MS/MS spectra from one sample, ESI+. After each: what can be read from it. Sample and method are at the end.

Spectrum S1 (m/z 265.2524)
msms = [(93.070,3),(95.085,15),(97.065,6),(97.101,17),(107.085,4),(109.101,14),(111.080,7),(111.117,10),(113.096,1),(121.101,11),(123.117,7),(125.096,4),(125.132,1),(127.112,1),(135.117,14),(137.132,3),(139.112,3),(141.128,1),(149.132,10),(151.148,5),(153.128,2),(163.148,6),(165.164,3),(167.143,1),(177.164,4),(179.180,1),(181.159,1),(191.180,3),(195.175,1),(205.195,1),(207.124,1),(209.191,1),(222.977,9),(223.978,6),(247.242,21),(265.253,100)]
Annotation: Ion formula C18H33O+; adduct and structure open. RT = 33.3 min.
Peaks:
m/z 265.253 precursor
m/z 247.242 C18H31+ (loss of H2O)
m/z 205.195 C15H25+ (loss of C3H8O)
m/z 195.175 C13H23O+ (loss of C5H10)
m/z 191.180 C14H23+ (loss of C4H10O)
m/z 181.159 C12H21O+ (loss of C6H12)
m/z 177.164 C13H21+ (loss of C5H12O)
m/z 167.143 C11H19O+ (loss of C7H14)
m/z 165.164 C12H21+
m/z 163.148 C12H19+
m/z 153.128 C10H17O+
m/z 151.148 C11H19+
m/z 149.132 C11H17+
m/z 141.128 C9H17O+
m/z 139.112 C9H15O+
m/z 137.132 C10H17+
m/z 135.117 C10H15+
m/z 127.112 C8H15O+
m/z 125.132 C9H17+
m/z 125.096 C8H13O+
m/z 123.117 C9H15+
m/z 121.101 C9H13+
m/z 113.096 C7H13O+
m/z 111.117 C8H15+
m/z 111.080 C7H11O+
m/z 109.101 C8H13+
m/z 107.085 C8H11+
m/z 97.101 C7H13+
m/z 97.065 C6H9O+
m/z 95.085 C7H11+
m/z 93.070 C7H9+

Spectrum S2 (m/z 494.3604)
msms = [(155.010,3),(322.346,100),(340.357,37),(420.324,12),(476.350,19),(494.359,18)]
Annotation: [M+H]+ of LPE O-20:1, C25H52NO6P. RT = 33.6 min.
Peaks:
m/z 494.359 precursor
m/z 476.350 C25H51NO5P+ (loss of H2O)
m/z 420.324 C22H47NO4P+ (loss of C3H6O2)
m/z 340.357 C22H46NO+
m/z 322.346 C22H44N+

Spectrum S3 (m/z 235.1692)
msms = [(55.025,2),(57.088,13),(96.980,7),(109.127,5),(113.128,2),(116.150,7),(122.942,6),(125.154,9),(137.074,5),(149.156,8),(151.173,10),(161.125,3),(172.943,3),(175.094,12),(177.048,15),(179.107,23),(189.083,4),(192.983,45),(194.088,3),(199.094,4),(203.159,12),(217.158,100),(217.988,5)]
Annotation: Ion formula C15H23O2+; adduct and structure open. RT = 33.9 min.
Peaks:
m/z 217.158 C15H21O+ (loss of H2O)
m/z 179.107 C11H15O2+ (loss of C4H8)

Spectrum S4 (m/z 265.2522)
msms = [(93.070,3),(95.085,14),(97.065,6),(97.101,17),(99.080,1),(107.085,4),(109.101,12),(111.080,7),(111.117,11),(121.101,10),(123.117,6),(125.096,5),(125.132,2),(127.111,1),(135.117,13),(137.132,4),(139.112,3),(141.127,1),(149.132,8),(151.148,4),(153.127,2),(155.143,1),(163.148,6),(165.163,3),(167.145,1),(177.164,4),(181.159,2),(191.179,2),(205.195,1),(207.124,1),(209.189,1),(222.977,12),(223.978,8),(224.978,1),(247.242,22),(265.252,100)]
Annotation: Ion formula C18H33O+; adduct and structure open. RT = 35.3 min.
Peaks:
m/z 265.252 precursor
m/z 247.242 C18H31+ (loss of H2O)
m/z 209.189 C14H25O+ (loss of C4H8)
m/z 205.195 C15H25+ (loss of C3H8O)
m/z 191.179 C14H23+ (loss of C4H10O)
m/z 181.159 C12H21O+ (loss of C6H12)
m/z 177.164 C13H21+ (loss of C5H12O)
m/z 165.163 C12H21+
m/z 163.148 C12H19+
m/z 155.143 C10H19O+
m/z 153.127 C10H17O+
m/z 151.148 C11H19+
m/z 149.132 C11H17+
m/z 141.127 C9H17O+
m/z 139.112 C9H15O+
m/z 137.132 C10H17+
m/z 135.117 C10H15+
m/z 127.111 C8H15O+
m/z 125.132 C9H17+
m/z 125.096 C8H13O+
m/z 123.117 C9H15+
m/z 121.101 C9H13+
m/z 111.117 C8H15+
m/z 111.080 C7H11O+
m/z 109.101 C8H13+
m/z 107.085 C8H11+
m/z 99.080 C6H11O+
m/z 97.101 C7H13+
m/z 97.065 C6H9O+
m/z 95.085 C7H11+
m/z 93.070 C7H9+

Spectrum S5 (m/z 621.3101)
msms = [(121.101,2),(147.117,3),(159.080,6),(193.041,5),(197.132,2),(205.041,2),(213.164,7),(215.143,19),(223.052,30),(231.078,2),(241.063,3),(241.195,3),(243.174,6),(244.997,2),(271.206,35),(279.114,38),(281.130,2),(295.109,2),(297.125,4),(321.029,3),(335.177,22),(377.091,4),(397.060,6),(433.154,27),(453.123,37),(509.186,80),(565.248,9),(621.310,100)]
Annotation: Likely formula C33H50O7P2 ([M+H]+, ion C33H51O7P2+). Class: Benzene and substituted derivatives. RT = 36.7 min.
Chance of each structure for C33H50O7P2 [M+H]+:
0.30 CC(C)(C)c1ccc(OP2OCC3(CO2)COP(=O)(Oc2ccc(C(C)(C)C)cc2C(C)(C)C)OC3)c(C(C)(C)C)c1
0.04 CC(C)(C)c1ccc(OP2(=O)OCC3(CO2)COP(=O)(c2ccc(C(C)(C)C)cc2C(C)(C)C)OC3)c(C(C)(C)C)c1 (in silico)
0.66 other
Peaks:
m/z 621.310 precursor
m/z 565.248 C29H43O7P2+ (loss of C4H8)
m/z 509.186 C25H35O7P2+
m/z 453.123 C21H27O7P2+
m/z 433.154 C19H31O7P2+
m/z 397.060 C17H19O7P2+
m/z 377.091 C15H23O7P2+
m/z 335.177 C19H28O3P+
m/z 297.125 C15H22O4P+
m/z 279.114 C15H20O3P+
m/z 271.206 C19H27O+
m/z 243.174 C17H23O+
m/z 241.063 C11H14O4P+
m/z 223.052 C11H12O3P+
m/z 215.143 C15H19O+
m/z 213.164 C16H21+
m/z 159.080 C11H11O+

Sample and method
Source: Homo sapiens
Mass spectrometer: LTQ Orbitrap Velos
Treatment: MERS-CoV expressing RFP infection
Material: Calu-3 2B4 cells
Method: lipidomics, positive mode
Time: 12 hours
Study: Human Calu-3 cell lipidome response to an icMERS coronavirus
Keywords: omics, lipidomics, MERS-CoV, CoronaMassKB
